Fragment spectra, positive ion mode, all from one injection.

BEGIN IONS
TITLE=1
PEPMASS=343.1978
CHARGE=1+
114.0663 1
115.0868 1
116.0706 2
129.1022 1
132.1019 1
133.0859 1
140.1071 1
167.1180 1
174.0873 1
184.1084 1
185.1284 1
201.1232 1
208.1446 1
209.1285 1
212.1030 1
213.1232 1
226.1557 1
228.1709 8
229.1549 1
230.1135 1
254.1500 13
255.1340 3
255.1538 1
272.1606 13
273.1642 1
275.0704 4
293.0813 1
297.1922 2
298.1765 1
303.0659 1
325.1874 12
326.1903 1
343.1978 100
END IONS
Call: Best ion formula, uncertain: C15H27N4O5+. Confidence 0.81. Elutes at 2.1 min.
Peak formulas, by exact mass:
m/z 343.1978 C15H27N4O5+ (precursor)
m/z 325.1874 C15H25N4O4+ (H2O lost)
m/z 298.1765 C14H24N3O4+ (CH3NO lost)
m/z 297.1922 C14H25N4O3+ (CH2O2 lost)
m/z 272.1606 C12H22N3O4+ (C3H5NO lost)
m/z 255.1340 C12H19N2O4+ (C3H8N2O lost)
m/z 254.1500 C12H20N3O3+ (C3H7NO2 lost)
m/z 230.1135 C9H16N3O4+
m/z 229.1549 C11H21N2O3+
m/z 228.1709 C11H22N3O2+
m/z 226.1557 C11H20N3O2+
m/z 213.1232 C10H17N2O3+
m/z 212.1030 C9H14N3O3+
m/z 209.1285 C11H17N2O2+
m/z 208.1446 C11H18N3O+
m/z 201.1232 C9H17N2O3+
m/z 184.1084 C8H14N3O2+
m/z 174.0873 C6H12N3O3+
m/z 140.1071 C8H14NO+
m/z 133.0859 C6H13O3+
m/z 132.1019 C6H14NO2+
m/z 129.1022 C6H13N2O+
m/z 116.0706 C5H10NO2+
m/z 115.0868 C5H11N2O+
m/z 114.0663 C4H8N3O+

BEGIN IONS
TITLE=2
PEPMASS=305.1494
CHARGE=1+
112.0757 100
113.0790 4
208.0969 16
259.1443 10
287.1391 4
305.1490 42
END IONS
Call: C16H21N2O4+; most likely C16H20N2O4 as [M+H]+. No structure assigned. Class: Carboxylic acids and derivatives. Confidence 0.97. Elutes at 2.1 min.
Candidates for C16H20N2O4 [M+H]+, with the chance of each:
CC(=O)N1CCCC1C(=O)NC(Cc1ccccc1)C(=O)O 23%
CC(=O)NC(Cc1ccccc1)C(=O)N1CCCC1C(=O)O 4%
something else 73%
Peak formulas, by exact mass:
m/z 305.1490 C16H21N2O4+ (precursor)
m/z 287.1391 C16H19N2O3+ (H2O lost)
m/z 259.1443 C15H19N2O2+ (CH2O2 lost)
m/z 208.0969 C11H14NO3+ (C5H7NO lost)
m/z 112.0757 C6H10NO+

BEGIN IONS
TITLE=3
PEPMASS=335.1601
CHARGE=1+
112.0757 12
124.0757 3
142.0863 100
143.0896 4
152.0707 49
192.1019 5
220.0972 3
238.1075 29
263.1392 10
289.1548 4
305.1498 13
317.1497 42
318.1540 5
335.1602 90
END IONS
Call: C17H23N2O5+; most likely C17H22N2O5 as [M+H]+. No structure assigned. Confidence 0.99. Elutes at 2.1 min.
Peak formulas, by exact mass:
m/z 335.1602 C17H23N2O5+ (precursor)
m/z 317.1497 C17H21N2O4+ (H2O lost)
m/z 305.1498 C16H21N2O4+ (CH2O lost)
m/z 263.1392 C14H19N2O3+ (C3H4O2 lost)
m/z 238.1075 C12H16NO4+ (C5H7NO lost)
m/z 192.1019 C11H14NO2+
m/z 152.0707 C8H10NO2+
m/z 142.0863 C7H12NO2+
m/z 112.0757 C6H10NO+

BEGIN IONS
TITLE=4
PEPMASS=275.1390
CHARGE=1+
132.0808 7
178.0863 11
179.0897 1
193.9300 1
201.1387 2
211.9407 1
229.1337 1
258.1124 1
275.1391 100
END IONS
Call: C15H19N2O3+; most likely C15H18N2O3 as [M+H]+. No structure assigned. Confidence 0.90. Elutes at 2.2 min.
Candidates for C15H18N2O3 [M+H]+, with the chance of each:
O=C(O)C1Cc2ccccc2CN1C(=O)C1CCCN1 16%
O=C(O)C1c2ccccc2CCN1C(=O)C1CCCN1 5%
O=C(O)C1CCCN1C(=O)C1Cc2ccccc2CN1 3%
something else 76%
Peak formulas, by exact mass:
m/z 275.1391 C15H19N2O3+ (precursor)
m/z 258.1124 C15H16NO3+ (NH3 lost)
m/z 229.1337 C14H17N2O+ (CH2O2 lost)
m/z 201.1387 C13H17N2+ (C2H2O3 lost)
m/z 178.0863 C10H12NO2+ (C5H7NO lost)
m/z 132.0808 C9H10N+

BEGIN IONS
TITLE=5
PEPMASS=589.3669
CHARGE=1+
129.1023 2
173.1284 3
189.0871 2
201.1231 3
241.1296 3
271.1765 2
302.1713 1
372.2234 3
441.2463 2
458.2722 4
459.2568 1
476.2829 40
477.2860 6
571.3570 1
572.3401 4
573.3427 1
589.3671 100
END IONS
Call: C25H49N8O8+; most likely C25H48N8O8 as [M+H]+. No structure assigned. Confidence 0.97. Elutes at 2.2 min.
Peak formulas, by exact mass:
m/z 589.3671 C25H49N8O8+ (precursor)
m/z 572.3401 C25H46N7O8+ (NH3 lost)
m/z 476.2829 C19H38N7O7+
m/z 458.2722 C19H36N7O6+
m/z 372.2234 C16H30N5O5+
m/z 271.1765 C12H23N4O3+
m/z 241.1296 C10H17N4O3+
m/z 201.1231 C9H17N2O3+
m/z 173.1284 C8H17N2O2+
m/z 129.1023 C6H13N2O+

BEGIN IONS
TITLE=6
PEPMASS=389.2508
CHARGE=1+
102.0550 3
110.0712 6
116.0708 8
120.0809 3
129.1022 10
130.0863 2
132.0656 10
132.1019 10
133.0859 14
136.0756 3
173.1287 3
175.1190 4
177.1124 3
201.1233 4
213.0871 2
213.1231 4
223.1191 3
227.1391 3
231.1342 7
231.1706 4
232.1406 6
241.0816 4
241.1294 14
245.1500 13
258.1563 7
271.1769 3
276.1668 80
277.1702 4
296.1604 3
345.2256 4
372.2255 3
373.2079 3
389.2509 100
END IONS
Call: Best ion formula, uncertain: C16H33N6O5+. Confidence 0.67. Elutes at 2.2 min.
Peak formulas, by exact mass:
m/z 389.2509 C16H33N6O5+ (precursor)
m/z 345.2256 C14H29N6O4+ (C2H4O lost)
m/z 276.1668 C10H22N5O4+
m/z 258.1563 C10H20N5O3+
m/z 245.1500 C11H21N2O4+
m/z 241.1294 C10H17N4O3+
m/z 232.1406 C8H18N5O3+
m/z 231.1706 C11H23N2O3+
m/z 231.1342 C10H19N2O4+
m/z 227.1391 C11H19N2O3+
m/z 213.1231 C10H17N2O3+
m/z 201.1233 C9H17N2O3+
m/z 175.1190 C6H15N4O2+
m/z 133.0859 C6H13O3+
m/z 132.1019 C6H14NO2+
m/z 132.0656 C5H10NO3+
m/z 129.1022 C6H13N2O+
m/z 116.0708 C5H10NO2+
m/z 110.0712 C5H8N3+
m/z 102.0550 C4H8NO2+

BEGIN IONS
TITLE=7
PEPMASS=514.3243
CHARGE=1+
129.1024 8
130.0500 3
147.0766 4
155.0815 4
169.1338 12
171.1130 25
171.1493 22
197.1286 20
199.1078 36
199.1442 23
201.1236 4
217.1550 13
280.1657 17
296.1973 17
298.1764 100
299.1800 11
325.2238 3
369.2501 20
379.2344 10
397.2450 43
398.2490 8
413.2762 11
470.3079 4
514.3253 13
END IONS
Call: C24H44N5O7+; most likely C24H43N5O7 as [M+H]+. No structure assigned. Confidence 1.00. Elutes at 2.3 min.
Candidates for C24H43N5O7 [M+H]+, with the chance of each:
CC(C)C(NC(=O)C(NC(=O)C(NC(=O)C1CCCN1C(=O)C(N)C(C)O)C(C)C)C(C)C)C(=O)O (in silico) 11%
something else 89%
Peak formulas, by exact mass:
m/z 514.3253 C24H44N5O7+ (precursor)
m/z 413.2762 C20H37N4O5+
m/z 397.2450 C19H33N4O5+
m/z 379.2344 C19H31N4O4+
m/z 369.2501 C18H33N4O4+
m/z 298.1764 C14H24N3O4+
m/z 296.1973 C15H26N3O3+
m/z 280.1657 C14H22N3O3+
m/z 217.1550 C10H21N2O3+
m/z 201.1236 C9H17N2O3+
m/z 199.1442 C10H19N2O2+
m/z 199.1078 C9H15N2O3+
m/z 197.1286 C10H17N2O2+
m/z 171.1493 C9H19N2O+
m/z 171.1130 C8H15N2O2+
m/z 169.1338 C9H17N2O+
m/z 155.0815 C7H11N2O2+
m/z 147.0766 C5H11N2O3+
m/z 129.1024 C6H13N2O+

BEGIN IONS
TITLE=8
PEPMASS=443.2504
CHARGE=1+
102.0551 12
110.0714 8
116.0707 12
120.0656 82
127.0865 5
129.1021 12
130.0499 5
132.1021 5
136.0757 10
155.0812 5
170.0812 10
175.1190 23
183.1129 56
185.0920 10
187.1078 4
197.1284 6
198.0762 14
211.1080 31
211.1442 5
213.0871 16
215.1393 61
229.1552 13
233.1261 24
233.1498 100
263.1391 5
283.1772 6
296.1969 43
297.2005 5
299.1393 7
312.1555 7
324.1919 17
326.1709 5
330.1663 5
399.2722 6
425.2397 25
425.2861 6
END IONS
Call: C20H35N4O7+; most likely C20H34N4O7 as [M+H]+. No structure assigned. Confidence 0.94. Elutes at 2.4 min.
Peak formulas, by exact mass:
m/z 425.2397 C20H33N4O6+ (H2O lost)
m/z 330.1663 C14H24N3O6+
m/z 326.1709 C15H24N3O5+
m/z 324.1919 C16H26N3O4+
m/z 312.1555 C14H22N3O5+
m/z 299.1393 C17H19N2O3+
m/z 296.1969 C15H26N3O3+
m/z 283.1772 C13H23N4O3+
m/z 263.1391 C14H19N2O3+
m/z 233.1498 C10H21N2O4+
m/z 229.1552 C11H21N2O3+
m/z 215.1393 C10H19N2O3+
m/z 213.0871 C9H13N2O4+
m/z 211.1442 C11H19N2O2+
m/z 211.1080 C10H15N2O3+
m/z 198.0762 C9H12NO4+
m/z 197.1284 C10H17N2O2+
m/z 187.1078 C8H15N2O3+
m/z 185.0920 C8H13N2O3+
m/z 183.1129 C9H15N2O2+
m/z 175.1190 C6H15N4O2+
m/z 170.0812 C8H12NO3+
m/z 155.0812 C7H11N2O2+
m/z 136.0757 C8H10NO+
m/z 132.1021 C6H14NO2+
m/z 130.0499 C5H8NO3+
m/z 129.1021 C6H13N2O+
m/z 127.0865 C6H11N2O+
m/z 120.0656 C4H10NO3+
m/z 116.0707 C5H10NO2+
m/z 110.0714 C5H8N3+
m/z 102.0551 C4H8NO2+

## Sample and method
Species: Variovorax sp. YR752
Acquired on: Q Exactive
Extract: methanol-water (1:1)
Method: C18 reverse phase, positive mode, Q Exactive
Medium: R2A
Material: culture supernatant
Strain: Variovorax sp. YR752
Dataset: Populus trees 153 microbial isolates
Keywords: Populus tree, Plant-microbiome
MassIVE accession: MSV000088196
